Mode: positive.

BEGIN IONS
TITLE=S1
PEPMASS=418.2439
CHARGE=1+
401.2185 25 C20H33O8+ (loss of NH3)
369.1548 5
351.1445 5
329.1595 11 C16H25O7+ (loss of C4H11NO)
291.1228 5
255.1591 6 C14H23O4+
201.1122 100 C10H17O4+
189.0917 4 C12H13O2+
183.1017 26 C10H15O3+
147.0652 29 C6H11O4+
129.0546 54 C6H9O3+
111.0441 50 C6H7O2+
101.0598 23 C5H9O2+
83.0494 7 C5H7O+
END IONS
Ion formula C20H36NO8+; adduct and structure open. (p = 1.00). It comes off at 7.7 min.

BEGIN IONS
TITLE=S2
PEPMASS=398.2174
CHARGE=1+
381.1920 47 C20H29O7+ (loss of NH3)
381.1533 53
363.1805 100 C20H27O6+ (loss of H2O + NH3)
363.1425 39
349.1651 59 C19H25O6+ (loss of CH7NO)
349.1277 53
345.1699 63 C20H25O5+ (loss of 2 H2O + NH3)
335.1855 45 C19H27O5+ (loss of CH5NO2)
335.1486 33 C18H23O6+ (loss of C2H9NO)
331.1543 63 C19H23O5+ (loss of CH9NO2)
331.1172 29
321.1701 39 C18H25O5+ (loss of C2H7NO2)
321.1332 35 C17H21O6+ (loss of C3H11NO)
317.1750 52 C19H25O4+ (loss of CH7NO3)
313.1434 32 C19H21O4+ (loss of CH11NO3)
303.1592 67 C18H23O4+ (loss of C2H9NO3)
303.1229 50 C17H19O5+ (loss of C3H13NO2)
289.1437 41 C17H21O4+
289.1074 32
285.1485 52 C18H21O3+
275.1279 30
271.1329 35 C17H19O3+
257.1537 37 C17H21O2+
243.1382 41
243.1021 30
229.1226 33
215.1072 31 C14H15O2+
165.0912 29 C10H13O2+
END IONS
Ion C20H32NO7+, likely [M+NH4]+ of C20H28O7; structure open. (p = 0.96). It comes off at 7.7 min.

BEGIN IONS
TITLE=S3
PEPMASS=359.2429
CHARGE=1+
323.2227 10 C19H31O4+ (loss of 2 H2O)
305.2113 26 C19H29O3+ (loss of 3 H2O)
291.1957 100 C18H27O3+ (loss of CH8O3)
273.1851 28 C18H25O2+ (loss of CH10O4)
251.1644 34
221.1537 13
219.1382 18
201.1276 13
177.1275 19 C12H17O+
161.0963 12 C11H13O+
159.1170 18 C12H15+
149.0962 17 C10H13O+
145.1013 12 C11H13+
139.1118 12 C9H15O+
133.1012 11 C10H13+
131.0856 12 C10H11+
127.0754 13 C7H11O2+
123.0805 53 C8H11O+
121.1012 19 C9H13+
121.0649 13 C8H9O+
119.0856 12 C9H11+
109.0649 43 C7H9O+
107.0856 11 C8H11+
99.0805 12 C6H11O+
95.0856 13 C7H11+
95.0492 37 C6H7O+
93.0700 15 C7H9+
81.0701 20 C6H9+
END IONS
Ion C19H35O6+, likely [M+H]+ of C19H34O6; structure open. (p = 0.97). It comes off at 7.7 min.

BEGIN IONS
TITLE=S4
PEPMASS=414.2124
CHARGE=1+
397.1900 54
379.1756 100 C20H27O7+ (loss of H2O + NH3)
365.1599 94 C19H25O7+ (loss of CH7NO)
361.1644 44 C20H25O6+ (loss of 2 H2O + NH3)
351.1810 49 C19H27O6+ (loss of CH5NO2)
347.1492 90 C19H23O6+ (loss of CH9NO2)
337.1649 49 C18H25O6+ (loss of C2H7NO2)
333.1705 51 C19H25O5+ (loss of CH7NO3)
333.1331 39 C18H21O6+ (loss of C2H11NO2)
329.1387 42 C19H21O5+ (loss of CH11NO3)
319.1543 92 C18H23O5+ (loss of C2H9NO3)
315.1227 35 C18H19O5+ (loss of C2H13NO3)
305.1389 46 C17H21O5+
301.1438 71 C18H21O4+
291.1597 34 C17H23O4+
287.1281 69 C17H19O4+
273.1490 54 C17H21O3+
273.1128 31
269.1175 38 C17H17O3+
259.1333 62
245.1168 38
241.1227 54
231.1379 36 C15H19O2+
231.1020 32
227.1077 33 C15H15O2+
217.1223 32 C14H17O2+
213.1279 32 C15H17O+
199.1117 31 C14H15O+
END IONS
Ion C20H32NO8+, likely [M+NH4]+ of C20H28O8; structure open. (p = 0.96). It comes off at 7.7 min.

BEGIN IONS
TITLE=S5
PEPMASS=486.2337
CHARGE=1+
451.2006 91
437.1872 81
419.1708 100 C22H27O8+ (loss of CH9NO2)
405.1508 45
401.1555 43
391.1775 74
387.1433 41 C21H23O7+ (loss of C2H13NO3)
377.1596 45 C20H25O7+
373.1650 65 C21H25O6+
359.1493 78 C20H23O6+
341.1387 52 C20H21O5+
331.1544 44
317.1389 48
313.1434 45
299.1281 58
271.1331 45
257.1179 53 C16H17O3+
253.1247 43
215.1070 48 C14H15O2+
167.0706 40 C9H11O3+
155.0704 41 C8H11O3+
149.0963 41 C10H13O+
133.1013 42 C10H13+
123.0805 43 C8H11O+
119.0856 43 C9H11+
109.0650 44 C7H9O+
107.0857 44 C8H11+
89.0599 47 C4H9O2+
END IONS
Ion C23H36NO10+, likely [M+NH4]+ of C23H32O10; structure open. (p = 0.95). It comes off at 7.7 min.

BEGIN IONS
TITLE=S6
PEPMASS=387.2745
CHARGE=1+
295.2273 45 C18H31O3+ (loss of C3H8O3)
284.2585 18
277.2165 100 C18H29O2+
266.2479 12
259.1545 12 C13H23O5+
185.1174 17 C10H17O3+
183.1381 17 C11H19O2+
165.1276 25 C11H17O+
149.0962 17 C10H13O+
147.1169 19 C11H15+
141.1274 14 C9H17O+
139.1118 32 C9H15O+
135.1169 13 C10H15+
133.1012 16 C10H13+
125.0963 13 C8H13O+
121.1013 39 C9H13+
119.0857 18 C9H11+
113.0961 33 C7H13O+
109.1013 16 C8H13+
107.0856 25 C8H11+
105.0700 15 C8H9+
97.0649 13 C6H9O+
95.0856 44 C7H11+
95.0492 12 C6H7O+
93.0700 29 C7H9+
85.1013 35 C6H13+
81.0701 34 C6H9+
79.0544 17 C6H7+
END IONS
Ion formula C21H39O6+; adduct and structure open. (p = 0.97). It comes off at 7.7 min.

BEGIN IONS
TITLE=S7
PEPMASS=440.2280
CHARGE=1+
423.2099 53
405.1912 100 C22H29O7+ (loss of H2O + NH3)
391.1755 58 C21H27O7+ (loss of CH7NO)
391.1378 39
387.1798 50 C22H27O6+ (loss of 2 H2O + NH3)
377.1963 39 C21H29O6+ (loss of CH5NO2)
377.1588 29 C20H25O7+ (loss of C2H9NO)
373.1653 69 C21H25O6+ (loss of CH9NO2)
363.1811 39 C20H27O6+ (loss of C2H7NO2)
363.1429 32 C19H23O7+ (loss of C3H11NO)
359.1853 42 C21H27O5+ (loss of CH7NO3)
355.1542 38 C21H23O5+ (loss of CH11NO3)
345.1703 65 C20H25O5+ (loss of C2H9NO3)
345.1330 42 C19H21O6+ (loss of C3H13NO2)
331.1542 32 C19H23O5+
327.1595 62 C20H23O4+
317.1384 33
313.1438 45 C19H21O4+
299.1644 44 C19H23O3+
285.1487 45
281.1538 29 C19H21O2+
271.1330 33
267.1383 30
257.1540 32 C17H21O2+
257.1180 30
225.1287 28
150.0911 30 C9H12NO+
119.0856 28 C9H11+
END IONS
Ion formula C22H34NO8+; adduct and structure open. (p = 1.00). It comes off at 7.8 min.

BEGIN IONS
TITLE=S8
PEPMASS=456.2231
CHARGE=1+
439.1994 22
421.1821 31
407.1718 41 C21H27O8+ (loss of CH7NO)
403.1686 21
393.1928 17
389.1593 37 C21H25O7+ (loss of CH9NO2)
379.1768 20 C20H27O7+ (loss of C2H7NO2)
375.1811 18 C21H27O6+ (loss of CH7NO3)
371.1481 20 C21H23O6+ (loss of CH11NO3)
361.1649 36 C20H25O6+ (loss of C2H9NO3)
347.1496 20 C19H23O6+
343.1539 32 C20H23O5+
329.1385 27 C19H21O5+
315.1593 20 C19H23O4+
315.1226 17
311.1277 20 C19H19O4+
301.1435 23
287.1278 18
283.1330 25
269.1177 19
241.1232 19 C16H17O2+
227.1081 17
215.0912 100 C10H15O5+
207.0653 30 C11H11O4+
157.0499 25 C7H9O4+
149.0233 39 C8H5O3+
109.0649 19 C7H9O+
107.0857 18 C8H11+
END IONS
Ion C22H34NO9+, likely [M+NH4]+ of C22H30O9; structure open. (p = 0.96). It comes off at 7.8 min.

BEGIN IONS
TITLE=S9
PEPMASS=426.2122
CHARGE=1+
409.1881 59
391.1751 100 C21H27O7+ (loss of H2O + NH3)
377.1599 88 C20H25O7+ (loss of CH7NO)
373.2023 25
373.1640 41 C21H25O6+ (loss of 2 H2O + NH3)
363.1804 46 C20H27O6+ (loss of CH5NO2)
359.1490 79 C20H23O6+ (loss of CH9NO2)
349.1650 36 C19H25O6+ (loss of C2H7NO2)
345.1699 47 C20H25O5+ (loss of CH7NO3)
341.1382 25 C20H21O5+ (loss of CH11NO3)
331.1542 78 C19H23O5+ (loss of C2H9NO3)
317.1751 28 C19H25O4+
317.1382 43 C18H21O5+
313.1435 55 C19H21O4+
303.1593 35 C18H23O4+
299.1281 51 C18H19O4+
289.1438 27 C17H21O4+
285.1487 45 C18H21O3+
271.1330 43
257.1174 32
253.1235 36
243.1382 35 C16H19O2+
229.1224 28 C15H17O2+
211.1126 27 C15H15O+
171.1168 25 C13H15+
133.1014 25 C10H13+
119.0856 28 C9H11+
107.0857 28 C8H11+
END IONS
Ion C21H32NO8+, likely [M+NH4]+ of C21H28O8; structure open. (p = 0.95). It comes off at 7.8 min.

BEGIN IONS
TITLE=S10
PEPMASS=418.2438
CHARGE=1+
401.2183 24 C20H33O8+ (loss of NH3)
369.1560 4
351.1429 4
329.1600 11 C16H25O7+ (loss of C4H11NO)
323.1506 5
291.1236 5
255.1593 5 C14H23O4+
249.1116 4
235.0960 6
217.0862 4 C13H13O3+
201.1122 100 C10H17O4+
189.0912 4 C12H13O2+
183.1018 27 C10H15O3+
167.0705 6 C9H11O3+
147.0652 29 C6H11O4+
129.0547 55 C6H9O3+
111.0441 50 C6H7O2+
101.0598 22 C5H9O2+
83.0493 7 C5H7O+
END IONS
Ion formula C20H36NO8+; adduct and structure open. (p = 1.00). It comes off at 7.8 min.

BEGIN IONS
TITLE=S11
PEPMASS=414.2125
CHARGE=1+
397.1890 46
379.1752 100 C20H27O7+ (loss of H2O + NH3)
365.1598 95 C19H25O7+ (loss of CH7NO)
361.1643 35 C20H25O6+ (loss of 2 H2O + NH3)
351.1810 35 C19H27O6+ (loss of CH5NO2)
347.1491 87 C19H23O6+ (loss of CH9NO2)
337.1650 50 C18H25O6+ (loss of C2H7NO2)
337.1277 32 C17H21O7+ (loss of C3H11NO)
333.1701 45 C19H25O5+ (loss of CH7NO3)
333.1331 36 C18H21O6+ (loss of C2H11NO2)
329.1382 41 C19H21O5+ (loss of CH11NO3)
319.1543 94 C18H23O5+ (loss of C2H9NO3)
315.1231 29 C18H19O5+ (loss of C2H13NO3)
305.1385 55 C17H21O5+
301.1434 63 C18H21O4+
287.1281 65 C17H19O4+
277.1438 32 C16H21O4+
273.1489 44 C17H21O3+
273.1127 29
269.1171 31 C17H17O3+
259.1333 53
245.1174 39
241.1234 37
231.1377 32 C15H19O2+
231.1022 31
227.1071 32 C15H15O2+
121.1012 31 C9H13+
119.0856 31 C9H11+
END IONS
Ion C20H32NO8+, likely [M+NH4]+ of C20H28O8; structure open. (p = 0.98). It comes off at 7.8 min.

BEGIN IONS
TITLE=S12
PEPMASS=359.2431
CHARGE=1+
359.2418 12 precursor
305.2112 30 C19H29O3+ (loss of 3 H2O)
291.1956 100 C18H27O3+ (loss of CH8O3)
273.1851 32 C18H25O2+ (loss of CH10O4)
251.1641 11
219.1379 10
217.1601 9
163.1119 9 C11H15O+
161.0961 10 C11H13O+
159.1169 12 C12H15+
149.0962 27 C10H13O+
147.1169 10 C11H15+
145.1013 12 C11H13+
135.0805 9 C9H11O+
133.1012 9 C10H13+
131.0856 13 C10H11+
125.0962 11 C8H13O+
123.0804 30 C8H11O+
121.1012 14 C9H13+
119.0855 10 C9H11+
109.0649 80 C7H9O+
107.0856 13 C8H11+
105.0700 9 C8H9+
97.0648 10 C6H9O+
95.0856 15 C7H11+
95.0492 15 C6H7O+
93.0699 13 C7H9+
81.0700 21 C6H9+
END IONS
Ion C19H35O6+, likely [M+H]+ of C19H34O6; structure open. (p = 0.97). It comes off at 7.8 min.

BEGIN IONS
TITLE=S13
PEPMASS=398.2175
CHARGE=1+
381.1924 61 C20H29O7+ (loss of NH3)
381.1536 43
363.1815 100 C20H27O6+ (loss of H2O + NH3)
363.1432 39
349.1660 60 C19H25O6+ (loss of CH7NO)
349.1285 47
345.1706 51 C20H25O5+ (loss of 2 H2O + NH3)
335.1868 45
331.1553 71 C19H23O5+ (loss of CH9NO2)
331.1182 33
321.1712 40
321.1339 38 C17H21O6+ (loss of C3H11NO)
317.1758 51 C19H25O4+ (loss of CH7NO3)
313.1444 32 C19H21O4+ (loss of CH11NO3)
303.1602 63 C18H23O4+ (loss of C2H9NO3)
303.1238 46 C17H19O5+ (loss of C3H13NO2)
289.1445 43 C17H21O4+
289.1083 28
285.1498 47 C18H21O3+
275.1288 30
271.1336 32 C17H19O3+
261.1130 28
257.1545 37 C17H21O2+
243.1383 37
229.1225 36
215.1071 27 C14H15O2+
117.0547 81 C5H9O3+
89.0598 45 C4H9O2+
END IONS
Ion C20H32NO7+, likely [M+NH4]+ of C20H28O7; structure open. (p = 0.97). It comes off at 7.8 min.

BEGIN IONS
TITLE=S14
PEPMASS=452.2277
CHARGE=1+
435.2059 80
417.1902 100 C23H29O7+ (loss of H2O + NH3)
403.1796 74
399.2277 31
399.1749 48
389.1977 60
385.1663 61 C22H25O6+ (loss of CH9NO2)
375.1820 44
371.1862 51 C22H27O5+ (loss of CH7NO3)
367.1552 30 C22H23O5+ (loss of CH11NO3)
357.1709 71 C21H25O5+ (loss of C2H9NO3)
343.1548 30 C20H23O5+
339.1602 53 C21H23O4+
329.1763 31
325.1442 33 C20H21O4+
311.1648 42 C20H23O3+
297.1497 42
283.1342 35
241.1228 32 C16H17O2+
201.1127 70 C10H17O4+
123.0806 32 C8H11O+
119.0855 36 C9H11+
115.0755 41 C6H11O2+
111.0440 45 C6H7O2+
109.0649 40 C7H9O+
107.0856 29 C8H11+
95.0857 40 C7H11+
81.0700 29 C6H9+
END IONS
Ion C23H34NO8+, likely [M+NH4]+ of C23H30O8; structure open. (p = 0.94). It comes off at 7.8 min.

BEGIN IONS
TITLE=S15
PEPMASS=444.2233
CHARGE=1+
409.1878 66
395.1734 80
381.1946 36
377.1594 95 C20H25O7+ (loss of CH9NO2)
367.1782 47
363.1441 42 C19H23O7+ (loss of C2H11NO2)
359.1490 44 C20H23O6+ (loss of CH11NO3)
349.1647 75 C19H25O6+ (loss of C2H9NO3)
345.1334 43 C19H21O6+ (loss of C2H13NO3)
335.1490 55 C18H23O6+
331.1541 62 C19H23O5+
317.1385 71 C18H21O5+
303.1230 36
299.1281 52 C18H19O4+
289.1436 43
285.1119 37
275.1276 43
271.1327 52
257.1173 50
229.1224 39 C15H17O2+
219.1012 39 C13H15O3+
215.1066 41 C14H15O2+
207.0651 47 C11H11O4+
177.0911 34 C11H13O2+
173.0961 38 C12H13O+
149.0235 100 C8H5O3+
135.0804 35 C9H11O+
109.0648 36 C7H9O+
END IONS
Ion C21H34NO9+, likely [M+NH4]+ of C21H30O9; structure open. (p = 0.95). It comes off at 7.8 min.

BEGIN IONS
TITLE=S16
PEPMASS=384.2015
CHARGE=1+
367.1754 69 C19H27O7+ (loss of NH3)
349.2018 52
349.1646 100 C19H25O6+ (loss of H2O + NH3)
335.1491 78 C18H23O6+ (loss of CH7NO)
335.1119 23
331.1908 43
331.1537 37 C19H23O5+ (loss of 2 H2O + NH3)
321.1697 58 C18H25O5+ (loss of CH5NO2)
317.1751 25
317.1383 60 C18H21O5+ (loss of CH9NO2)
307.1541 46 C17H23O5+ (loss of C2H7NO2)
303.1949 25
303.1591 42 C18H23O4+ (loss of CH7NO3)
289.1436 76 C17H21O4+ (loss of C2H9NO3)
275.1280 37 C16H19O4+
271.1330 48 C17H19O3+
261.1486 29 C16H21O3+
257.1173 37 C16H17O3+
247.1332 35 C15H19O3+
243.1384 42 C16H19O2+
229.1226 43
215.1075 28
187.1118 28 C13H15O+
173.0960 25 C12H13O+
171.1166 25 C13H15+
133.1012 23 C10H13+
123.0804 24 C8H11O+
95.0857 25 C7H11+
END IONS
Ion C19H30NO7+, likely [M+NH4]+ of C19H26O7; structure open. (p = 0.97). It comes off at 7.8 min.

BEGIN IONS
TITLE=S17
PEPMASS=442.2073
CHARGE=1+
425.1759 28
407.2077 37
407.1694 40 C21H27O8+ (loss of H2O + NH3)
393.1931 26
393.1541 56 C20H25O8+ (loss of CH7NO)
389.1987 29
375.1812 37
375.1432 39 C20H23O7+ (loss of CH9NO2)
365.1590 28 C19H25O7+ (loss of C2H7NO2)
361.1275 23 C19H21O7+ (loss of C2H11NO2)
347.1861 27 C20H27O5+ (loss of CH5NO4)
347.1484 46 C19H23O6+ (loss of C2H9NO3)
333.1334 28 C18H21O6+
329.1750 34 C20H25O4+
329.1382 28 C19H21O5+
319.1541 23 C18H23O5+
315.1591 27 C19H23O4+
315.1224 28 C18H19O5+
301.1437 24 C18H21O4+
287.1280 33
273.1134 23
245.1174 23 C15H17O3+
227.1078 27
217.1227 24 C14H17O2+
157.0498 27 C7H9O4+
145.1222 33 C8H17O2+
117.0546 100 C5H9O3+
89.0598 45 C4H9O2+
END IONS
Ion C21H32NO9+, likely [M+NH4]+ of C21H28O9; structure open. (p = 0.96). It comes off at 7.9 min.

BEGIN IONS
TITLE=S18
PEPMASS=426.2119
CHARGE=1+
409.1864 63 C21H29O8+ (loss of NH3)
391.2137 28
391.1751 100 C21H27O7+ (loss of H2O + NH3)
377.1594 100 C20H25O7+ (loss of CH7NO)
373.2047 32
373.1602 29
363.1804 45 C20H27O6+ (loss of CH5NO2)
359.1490 76 C20H23O6+ (loss of CH9NO2)
349.1647 42 C19H25O6+ (loss of C2H7NO2)
345.1700 32 C20H25O5+ (loss of CH7NO3)
341.1382 28 C20H21O5+ (loss of CH11NO3)
331.1542 83 C19H23O5+ (loss of C2H9NO3)
317.1386 37 C18H21O5+
313.1802 29 C20H25O3+
313.1436 54 C19H21O4+
303.1589 34 C18H23O4+
299.1280 45 C18H19O4+
295.2270 60 C18H31O3+
285.1487 45 C18H21O3+
271.1330 48
253.1239 30
243.1381 32 C16H19O2+
229.1231 29 C15H17O2+
211.1129 26
119.0857 27 C9H11+
109.1012 25 C8H13+
107.0856 30 C8H11+
93.0700 26 C7H9+
END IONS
Ion C21H32NO8+, likely [M+NH4]+ of C21H28O8; structure open. (p = 0.97). It comes off at 7.9 min.

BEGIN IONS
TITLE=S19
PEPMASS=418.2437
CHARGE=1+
401.2186 25 C20H33O8+ (loss of NH3)
382.2312 4
369.1556 4
329.1599 11 C16H25O7+ (loss of C4H11NO)
255.1596 5 C14H23O4+
201.1122 100 C10H17O4+
192.1385 6 C12H18NO+
183.1017 29 C10H15O3+
147.0653 30 C6H11O4+
129.0547 54 C6H9O3+
111.0441 50 C6H7O2+
109.0648 5 C7H9O+
101.0598 23 C5H9O2+
83.0493 8 C5H7O+
END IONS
Ion formula C20H36NO8+; adduct and structure open. (p = 1.00). It comes off at 7.9 min.

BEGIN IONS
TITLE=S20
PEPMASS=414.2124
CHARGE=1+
397.1897 42
379.1754 85 C20H27O7+ (loss of H2O + NH3)
365.1596 100 C19H25O7+ (loss of CH7NO)
361.1641 41 C20H25O6+ (loss of 2 H2O + NH3)
351.1812 49 C19H27O6+ (loss of CH5NO2)
347.1492 90 C19H23O6+ (loss of CH9NO2)
337.1652 42 C18H25O6+ (loss of C2H7NO2)
333.1703 48 C19H25O5+ (loss of CH7NO3)
333.1333 38 C18H21O6+ (loss of C2H11NO2)
329.1384 39 C19H21O5+ (loss of CH11NO3)
319.1543 87 C18H23O5+ (loss of C2H9NO3)
305.1386 55 C17H21O5+
301.1438 61 C18H21O4+
291.1959 59 C18H27O3+
287.1281 56 C17H19O4+
273.1486 46 C17H21O3+
269.1174 45 C17H17O3+
259.1335 51
245.1171 37
241.1223 47
223.1142 53
199.1120 37 C14H15O+
192.1384 51 C12H18NO+
165.0912 43 C10H13O2+
145.1011 35 C11H13+
123.0806 37 C8H11O+
109.0649 61 C7H9O+
107.0859 37 C8H11+
END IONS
Ion formula C20H32NO8+; adduct and structure open. (p = 1.00). It comes off at 7.9 min.

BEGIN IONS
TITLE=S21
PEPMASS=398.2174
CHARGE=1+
381.1926 58
381.1537 40
363.1816 100 C20H27O6+ (loss of H2O + NH3)
363.1433 29
349.1665 59
349.1285 37
345.1706 49 C20H25O5+ (loss of 2 H2O + NH3)
335.1868 39
331.1553 60 C19H23O5+ (loss of CH9NO2)
321.1711 45 C18H25O5+ (loss of C2H7NO2)
321.1341 26 C17H21O6+ (loss of C3H11NO)
317.1759 44 C19H25O4+ (loss of CH7NO3)
313.1443 28 C19H21O4+ (loss of CH11NO3)
307.1561 27 C20H21NO2+•
303.1603 57 C18H23O4+ (loss of C2H9NO3)
303.1242 35
289.1447 41 C17H21O4+
289.1081 28
285.1496 57 C18H21O3+
275.1292 28
271.1340 33 C17H19O3+
257.1532 35 C17H21O2+
257.1180 27
243.1381 28
229.1228 31
215.1068 26 C14H15O2+
109.0650 27 C7H9O+
107.0855 27 C8H11+
END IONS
Ion formula C20H32NO7+; adduct and structure open. (p = 1.00). It comes off at 7.9 min.

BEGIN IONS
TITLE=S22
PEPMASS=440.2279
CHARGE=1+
423.2079 56
405.1923 100 C22H29O7+ (loss of H2O + NH3)
391.1781 81
387.1786 50
377.1984 42
373.1648 77 C21H25O6+ (loss of CH9NO2)
363.1813 34 C20H27O6+ (loss of C2H7NO2)
363.1429 38 C19H23O7+ (loss of C3H11NO)
359.1861 49 C21H27O5+ (loss of CH7NO3)
355.1542 33 C21H23O5+ (loss of CH11NO3)
345.1699 68 C20H25O5+ (loss of C2H9NO3)
331.1540 38 C19H23O5+
327.1593 64 C20H23O4+
317.1754 30 C19H25O4+
313.1433 52 C19H21O4+
303.1593 29 C18H23O4+
299.1641 35 C19H23O3+
295.1326 29 C19H19O3+
285.1487 51
285.1126 31
273.1488 52 C17H21O3+
271.1334 28
267.1381 41
213.1279 54 C15H17O+
157.1011 31 C12H13+
117.0546 28 C5H9O3+
109.0648 29 C7H9O+
107.0855 29 C8H11+
END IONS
Ion C22H34NO8+, likely [M+NH4]+ of C22H30O8; structure open. (p = 0.95). It comes off at 8.0 min.

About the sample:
Source given for the study: environmental samples
Mass spectrometer: Q Exactive
Study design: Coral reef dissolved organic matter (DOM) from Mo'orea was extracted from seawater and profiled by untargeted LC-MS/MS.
Method: Q Exactive LC-MS/MS, PPL extract
Material: seawater DOM (PPL extract)
Setting: coral reef, Mo'orea
Data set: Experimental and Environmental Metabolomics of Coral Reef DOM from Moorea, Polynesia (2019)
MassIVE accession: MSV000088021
